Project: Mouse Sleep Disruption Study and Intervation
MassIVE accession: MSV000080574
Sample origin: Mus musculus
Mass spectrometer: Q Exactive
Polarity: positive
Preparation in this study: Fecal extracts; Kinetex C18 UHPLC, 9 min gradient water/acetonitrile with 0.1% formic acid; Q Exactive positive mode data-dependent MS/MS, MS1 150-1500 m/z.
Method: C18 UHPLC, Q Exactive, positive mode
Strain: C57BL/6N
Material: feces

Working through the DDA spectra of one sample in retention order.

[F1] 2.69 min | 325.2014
**>15%** 117.0547 [C5H9O3+], 59.0497 [C3H7O+], 289.1799 [C18H25O3+ (2 H2O lost)], 325.2033 [C18H29O5+ precursor], 202.0835, 81.0701 [C6H9+], 83.0494 [C5H7O+], 84.0810, 93.0701 [C7H9+], 69.0703 [C5H9+], 121.0649 [C8H9O+], 67.0548 [C5H7+], 97.0648 [C6H9O+], 307.1900 [C18H27O4+ (H2O lost)]
Annotation?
Level 4: C18H29O5+.

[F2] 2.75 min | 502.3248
**<15%** 84.0809 [C5H10N+], 72.0812 [C4H10N+], 201.1227 [C9H17N2O3+], 199.1800 [C11H23N2O+], 189.1243 [C8H17N2O3+], 87.0998, 314.2069 [C15H28N3O4+], 110.0710 [C5H8N3+], 116.0706 [C5H10NO2+], 183.1133 [C9H15N2O2+]
**>15%** 86.0966 [C5H12N+], 70.0655 [C4H8N+], 140.0683, 296.1960 [C15H26N3O3+]
Which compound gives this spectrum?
C23H44N5O7+; most likely C23H43N5O7 as [M+H]+. No structure assigned.

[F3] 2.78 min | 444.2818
**<15%** 235.1176 [C10H19O6+], 86.0966, 147.0653 [C6H11O4+], 118.0863, 87.0442 [C4H7O2+], 133.0859 [C6H13O3+], 72.0811, 89.0598 [C4H9O2+], 207.1228 [C9H19O5+], 70.0655, 121.0858, 131.0705 [C6H11O3+], 104.0424
**>15%** 103.0390 [C4H7O3+]
What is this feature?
C19H42NO10+; most likely C19H38O10 as [M+NH4]+. No structure assigned.
Ranked candidates for C19H38O10 [M+NH4]+: 0.04 CC(C)(C)OC(=O)COCCOCCOCCOCCOCCOCCOCO (in silico); 0.04 CC(C)OCCOCCOCCOCCOCCOCCOCCOCC(=O)O; 0.03 CCOC(=O)COCCOCCOCCOCCOCCOCCOCCOC; 0.89 something else

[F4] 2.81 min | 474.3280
**<15%** 87.0443 [C4H7O2+], 120.0808, 147.1128, 247.1445, 219.1498, 70.0656, 259.2014
**>15%** 89.0599 [C4H9O2+], 133.0860 [C6H13O3+], 86.0966, 177.1124 [C8H17O4+], 84.0809, 130.0864, 293.2109
Identity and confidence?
Ion formula C21H48NO10+; adduct and structure open. Likely class: Organooxygen compounds.

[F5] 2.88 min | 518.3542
**<15%** 177.1123 [C8H17O4+], 131.0703 [C6H11O3+], 86.0966, 207.0801 [C15H11O+], 90.0632, 140.0681, 84.0810, 134.0889, 159.0769, 221.1396, 59.0497
**>15%** 89.0598 [C4H9O2+], 133.0860 [C6H13O3+], 87.0442 [C4H7O2+]
Annotation?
C23H52NO11+; most likely C23H48O11 as [M+NH4]+. No structure assigned. Likely class: Organooxygen compounds.
